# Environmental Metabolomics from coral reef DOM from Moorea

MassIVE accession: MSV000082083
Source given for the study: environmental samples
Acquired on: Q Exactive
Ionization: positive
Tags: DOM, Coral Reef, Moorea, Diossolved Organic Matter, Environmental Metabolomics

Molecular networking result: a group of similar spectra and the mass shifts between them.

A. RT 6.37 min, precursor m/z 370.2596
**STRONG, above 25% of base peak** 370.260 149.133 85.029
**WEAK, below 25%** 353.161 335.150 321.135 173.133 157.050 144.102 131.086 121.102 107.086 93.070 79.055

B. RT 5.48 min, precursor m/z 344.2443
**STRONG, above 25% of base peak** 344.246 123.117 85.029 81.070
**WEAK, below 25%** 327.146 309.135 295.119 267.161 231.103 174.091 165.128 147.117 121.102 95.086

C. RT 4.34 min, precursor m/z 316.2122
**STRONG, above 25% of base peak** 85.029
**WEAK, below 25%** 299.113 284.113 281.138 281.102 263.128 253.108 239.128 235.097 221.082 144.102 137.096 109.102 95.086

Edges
B - C: 28.032 (+C2H4)
A - C: 54.047 (+C4H6)

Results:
C: Level 3: CAR 9:1;O | C16H29NO5 | [M+H]+. Only the carbons, unsaturation and extra oxygens of the chain are known.
B: Lipid: CAR 11:1;O (C18H33NO5, [M+H]+). The places of the oxygens and of any double bond are not determined.
A: Level 3: CAR 13:2;O | C20H35NO5 | [M+H]+. Only the carbons, unsaturation and extra oxygens of the chain are known.
